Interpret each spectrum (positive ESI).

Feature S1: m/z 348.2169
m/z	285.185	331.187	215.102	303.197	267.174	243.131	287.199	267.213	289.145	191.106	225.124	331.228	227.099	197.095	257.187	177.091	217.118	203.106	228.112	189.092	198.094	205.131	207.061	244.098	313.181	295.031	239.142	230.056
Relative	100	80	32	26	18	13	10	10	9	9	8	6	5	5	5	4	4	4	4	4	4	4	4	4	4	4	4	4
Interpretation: Ion formula C20H30NO4+; adduct and structure open. This ion alone may not settle the call. (p = 0.97). Elutes at 5.6 min.

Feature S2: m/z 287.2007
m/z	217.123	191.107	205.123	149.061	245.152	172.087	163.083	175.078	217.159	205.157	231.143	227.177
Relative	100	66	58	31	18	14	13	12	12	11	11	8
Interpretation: Ion formula C19H27O2+; adduct and structure open. (p = 1.00). Elutes at 7.6 min.

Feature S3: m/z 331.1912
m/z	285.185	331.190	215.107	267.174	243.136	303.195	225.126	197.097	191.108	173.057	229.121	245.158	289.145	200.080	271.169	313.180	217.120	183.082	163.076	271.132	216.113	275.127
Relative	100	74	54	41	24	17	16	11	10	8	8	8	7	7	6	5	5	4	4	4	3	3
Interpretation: carnosol, C20H26O4, [M+H]+, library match (level 2). SMILES CC(C)c1cc2c(c(O)c1O)C13CCCC(C)(C)C1CC2OC3=O Possibly an in-source product of S1. Elutes at 5.6 min.

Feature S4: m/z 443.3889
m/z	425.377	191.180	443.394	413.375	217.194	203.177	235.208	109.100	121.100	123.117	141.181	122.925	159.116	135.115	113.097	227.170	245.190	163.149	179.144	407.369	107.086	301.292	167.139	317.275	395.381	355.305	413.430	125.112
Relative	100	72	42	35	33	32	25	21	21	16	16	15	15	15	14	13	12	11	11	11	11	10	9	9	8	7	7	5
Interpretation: Ion formula C30H51O2+; adduct and structure open. (p = 1.00). Elutes at 7.2 min.

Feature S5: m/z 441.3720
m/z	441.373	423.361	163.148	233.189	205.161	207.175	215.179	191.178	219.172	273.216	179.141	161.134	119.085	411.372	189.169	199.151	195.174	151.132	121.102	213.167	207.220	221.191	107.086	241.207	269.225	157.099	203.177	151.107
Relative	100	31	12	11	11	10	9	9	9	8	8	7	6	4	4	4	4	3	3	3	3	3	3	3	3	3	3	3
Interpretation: Ion formula C30H49O2+; adduct and structure open. Class: Prenol lipids. (p = 1.00). Elutes at 6.3 min.
Ranked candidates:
- Protopanaxatriol, CC(C)=CCCC(C)(O)C1CCC2(C)C1C(O)CC1C3(C)CCC(O)C(C)(C)C3C(O)CC12C as [M+H-2H2O]+ (10%)
- CC1(C=O)CCC2(C)CCC3(C)C(=CCC4C5(C)CCC(O)C(C)(C)C5CCC43C)C2C1 as [M+H]+ (5%)
- CC(C)=CCCC(C)(O)C1CCC2(C)C1C(O)CC1C3(C)CCC(=O)C(C)(C)C3CCC12C as [M+H-H2O]+ (4%)
- something else (81%)

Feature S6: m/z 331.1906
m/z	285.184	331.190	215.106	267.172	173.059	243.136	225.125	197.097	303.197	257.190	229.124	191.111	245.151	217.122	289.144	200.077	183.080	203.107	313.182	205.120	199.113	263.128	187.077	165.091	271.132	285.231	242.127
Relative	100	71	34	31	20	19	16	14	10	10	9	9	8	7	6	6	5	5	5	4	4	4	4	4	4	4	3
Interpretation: carnosol, C20H26O4, [M+H]+, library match (level 2). SMILES c12cc(C(C)C)c(O)c(O)c1C13CCCC(C)(C)C1CC2OC3=O. Elutes at 8.1 min.

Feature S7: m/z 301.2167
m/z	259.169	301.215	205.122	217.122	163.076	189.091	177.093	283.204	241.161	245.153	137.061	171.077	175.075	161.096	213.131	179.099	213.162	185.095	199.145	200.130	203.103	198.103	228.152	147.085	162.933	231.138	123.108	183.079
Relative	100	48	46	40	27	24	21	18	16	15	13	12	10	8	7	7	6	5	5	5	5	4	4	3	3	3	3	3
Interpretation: Ion formula C20H29O2+; adduct and structure open. Class: Prenol lipids. (p = 1.00). Elutes at 7.1 min.

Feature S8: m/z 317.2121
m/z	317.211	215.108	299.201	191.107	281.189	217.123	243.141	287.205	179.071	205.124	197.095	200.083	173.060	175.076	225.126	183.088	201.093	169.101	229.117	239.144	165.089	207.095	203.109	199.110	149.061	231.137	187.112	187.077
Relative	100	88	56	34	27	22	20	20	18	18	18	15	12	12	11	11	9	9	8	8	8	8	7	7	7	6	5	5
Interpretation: Ion formula C20H29O3+; adduct and structure open. Class: Prenol lipids. (p = 1.00). Elutes at 5.8 min.
Ranked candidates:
- CC1(C(=O)O)CCCC2(C)C3=CCC4CC3(CCC12)CC4(O)CO as [M+H-H2O]+ (30%)
- 11-Hydroxysugiol, CC(C)c1cc2c(c(O)c1O)C1(C)CCCC(C)(C)C1CC2=O as [M+H]+ (11%)
- 20-deoxocarnosol, CC(C)c1cc2c(c(O)c1O)C13CCCC(C)(C)C1CC2OC3 as [M+H]+ (4%)
- Royleanone, CC(C)C1=C(O)C2=C(C(=O)C1=O)C1(C)CCCC(C)(C)C1CC2 as [M+H]+ (4%)
- CC(C)c1cc2c(c(O)c1O)C13CCCC(C)(C)C1CC2CO3 as [M+H]+ (4%)
- something else (47%)

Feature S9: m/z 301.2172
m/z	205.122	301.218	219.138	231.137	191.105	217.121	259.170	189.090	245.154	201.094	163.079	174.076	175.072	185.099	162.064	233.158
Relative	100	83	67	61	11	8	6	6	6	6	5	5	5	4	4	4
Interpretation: Ion formula C20H29O2+; adduct and structure open. (p = 1.00). Elutes at 6.3 min.
Ranked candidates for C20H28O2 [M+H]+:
- C=C(C)c1cc2c(c(OC)c1O)C1(C)CCCC(C)(C)C1C2 (9%)
- COc1c(C(C)C)cc2c(c1O)C1=C(CC2)C(C)(C)CCC1 (in silico) (3%)
- something else (88%)

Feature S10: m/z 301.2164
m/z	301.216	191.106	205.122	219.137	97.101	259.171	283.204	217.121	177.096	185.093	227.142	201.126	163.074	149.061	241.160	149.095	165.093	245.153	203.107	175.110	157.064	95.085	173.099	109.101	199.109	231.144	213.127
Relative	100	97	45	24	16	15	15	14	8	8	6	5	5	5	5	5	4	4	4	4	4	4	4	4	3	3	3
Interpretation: Ion formula C20H29O2+; adduct and structure open. Class: Prenol lipids. (p = 1.00). Elutes at 6.6 min.

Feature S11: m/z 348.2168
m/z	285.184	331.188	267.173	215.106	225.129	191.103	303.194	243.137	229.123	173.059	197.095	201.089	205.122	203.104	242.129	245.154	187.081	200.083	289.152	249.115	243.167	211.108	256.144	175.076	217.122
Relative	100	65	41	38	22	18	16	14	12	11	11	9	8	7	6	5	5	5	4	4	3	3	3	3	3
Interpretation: Ion formula C20H30NO4+; adduct and structure open. (p = 1.00). Elutes at 5.5 min.

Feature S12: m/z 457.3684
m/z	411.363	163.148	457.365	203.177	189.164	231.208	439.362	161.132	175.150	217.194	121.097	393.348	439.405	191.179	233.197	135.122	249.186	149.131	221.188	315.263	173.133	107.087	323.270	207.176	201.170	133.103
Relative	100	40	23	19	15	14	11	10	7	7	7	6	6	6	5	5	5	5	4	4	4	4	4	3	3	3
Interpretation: Likely formula C30H48O3 ([M+H]+, ion C30H49O3+). Class: Prenol lipids. (p = 0.95). Elutes at 7.1 min.
Ranked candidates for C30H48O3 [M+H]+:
- Oleanolic acid, CC1(C)CCC2(C(=O)O)CCC3(C)C(=CCC4C5(C)CCC(O)C(C)(C)C5CCC43C)C2C1 (26%)
- Ursolic acid, CC1CCC2(C(=O)O)CCC3(C)C(=CCC4C5(C)CCC(O)C(C)(C)C5CCC43C)C2C1C (12%)
- Betulinic Acid, C=C(C)C1CCC2(C(=O)O)CCC3(C)C(CCC4C5(C)CCC(O)C(C)(C)C5CCC43C)C12 (10%)
- 28-oxoallobetulin, CC1(C)CCC23CCC4(C)C(CCC5C6(C)CCC(O)C(C)(C)C6CCC54C)C2C1OC3=O (7%)
- CC1C(=O)CCC2C1(C)CCC1C2(C)CCC2(C)C3CC(C)(C)CCC3(C(=O)O)CCC12C (5%)
- something else (40%)

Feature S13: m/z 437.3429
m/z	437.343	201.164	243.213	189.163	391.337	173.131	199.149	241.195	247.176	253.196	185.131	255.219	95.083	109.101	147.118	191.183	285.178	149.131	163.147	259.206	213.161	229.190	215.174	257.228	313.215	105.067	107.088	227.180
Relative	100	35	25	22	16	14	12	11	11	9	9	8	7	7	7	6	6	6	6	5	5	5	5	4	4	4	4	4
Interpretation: Ion formula C30H45O2+; adduct and structure open. (p = 1.00). Elutes at 6.9 min.

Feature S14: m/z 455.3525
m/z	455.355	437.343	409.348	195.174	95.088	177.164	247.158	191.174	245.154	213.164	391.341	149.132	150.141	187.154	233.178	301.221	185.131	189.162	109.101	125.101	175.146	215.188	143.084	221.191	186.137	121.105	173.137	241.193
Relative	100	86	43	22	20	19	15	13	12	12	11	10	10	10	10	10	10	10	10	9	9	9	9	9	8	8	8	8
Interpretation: Ion formula C30H47O3+; adduct and structure open. (p = 1.00). Elutes at 5.9 min.
Ranked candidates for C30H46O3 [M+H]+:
- Betulonic acid, C=C(C)C1CCC2(C(=O)O)CCC3(C)C(CCC4C5(C)CCC(=O)C(C)(C)C5CCC43C)C12 (14%)
- something else (86%)

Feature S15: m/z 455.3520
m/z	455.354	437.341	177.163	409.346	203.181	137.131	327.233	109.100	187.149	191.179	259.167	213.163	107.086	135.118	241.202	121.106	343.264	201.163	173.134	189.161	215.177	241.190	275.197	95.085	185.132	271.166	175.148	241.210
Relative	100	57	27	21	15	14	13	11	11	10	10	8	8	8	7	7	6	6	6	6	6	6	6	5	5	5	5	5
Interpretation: Ion formula C30H47O3+; adduct and structure open. (p = 1.00). Elutes at 7.3 min.
Ranked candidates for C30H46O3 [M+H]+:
- Betulonic acid, C=C(C)C1CCC2(C(=O)O)CCC3(C)C(CCC4C5(C)CCC(=O)C(C)(C)C5CCC43C)C12 (25%)
- 9(11)-Dehydroglycyrrhetic acid, CC1(C(=O)O)CCC2(C)CCC3(C)C(=CC=C4C5(C)CCC(O)C(C)(C)C5CCC43C)C2C1 (9%)
- fatsicarpain D, CC1(C)CCC2(C(=O)O)CCC3(C)C(=CC=C4C5(C)CCC(O)C(C)(C)C5CCC43C)C2C1 (6%)
- something else (60%)

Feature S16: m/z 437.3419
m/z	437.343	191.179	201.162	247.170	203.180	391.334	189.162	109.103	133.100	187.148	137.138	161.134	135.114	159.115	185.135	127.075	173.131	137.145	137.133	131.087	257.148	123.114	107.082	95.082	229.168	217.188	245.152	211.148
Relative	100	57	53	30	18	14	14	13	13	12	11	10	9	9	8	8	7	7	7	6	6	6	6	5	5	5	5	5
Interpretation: Ion formula C30H45O2+; adduct and structure open. (p = 0.99). Elutes at 6.8 min.

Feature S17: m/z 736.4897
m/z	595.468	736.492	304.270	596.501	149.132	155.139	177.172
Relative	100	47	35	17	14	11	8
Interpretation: phosphatidylethanolamine; PE 36:6; C41H70NO8P; [M+H]+. Only the total of carbons and double bonds is known. Elutes at 8.3 min.

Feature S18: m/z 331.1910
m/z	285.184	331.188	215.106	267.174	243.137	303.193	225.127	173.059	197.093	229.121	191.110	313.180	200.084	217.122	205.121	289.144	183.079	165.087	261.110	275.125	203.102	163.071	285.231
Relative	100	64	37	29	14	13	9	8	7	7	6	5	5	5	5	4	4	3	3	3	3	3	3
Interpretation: C20H26O4, seen as [M+H]+. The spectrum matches carnosol, CC(C)c1cc2c(c(O)c1O)C13CCCC(C)(C)C1CC2OC3=O (MSI level 2). Elutes at 8.1 min.

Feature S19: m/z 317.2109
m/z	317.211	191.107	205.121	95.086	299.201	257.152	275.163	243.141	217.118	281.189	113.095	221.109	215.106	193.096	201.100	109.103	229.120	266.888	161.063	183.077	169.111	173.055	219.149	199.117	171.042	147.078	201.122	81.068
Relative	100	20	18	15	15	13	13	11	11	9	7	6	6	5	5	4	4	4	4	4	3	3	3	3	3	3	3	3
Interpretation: Ion formula C20H29O3+; adduct and structure open. (p = 1.00). Elutes at 6.5 min.

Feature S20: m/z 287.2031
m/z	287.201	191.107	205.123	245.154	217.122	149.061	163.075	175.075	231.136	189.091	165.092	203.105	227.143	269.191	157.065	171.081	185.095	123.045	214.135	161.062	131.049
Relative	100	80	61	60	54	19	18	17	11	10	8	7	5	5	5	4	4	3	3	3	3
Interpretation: Ion formula C19H27O2+; adduct and structure open. (p = 0.99). Elutes at 5.9 min.

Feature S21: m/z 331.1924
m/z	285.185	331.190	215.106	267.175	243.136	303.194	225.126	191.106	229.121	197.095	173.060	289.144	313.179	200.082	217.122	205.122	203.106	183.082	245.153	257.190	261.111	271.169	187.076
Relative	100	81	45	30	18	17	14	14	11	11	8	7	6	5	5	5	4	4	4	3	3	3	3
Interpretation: [M+H]+ of carnosol (C20H26O4); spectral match. CC(C)c1cc2c(c(O)c1O)C13CCCC(C)(C)C1CC2OC3=O. Elutes at 5.5 min.

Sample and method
Species: Rosmarinus officinalis
Mass spectrometer: Maxis II qTOF
Method: Maxis II qTOF
Material: leaf
Setting: plant zone 6
Data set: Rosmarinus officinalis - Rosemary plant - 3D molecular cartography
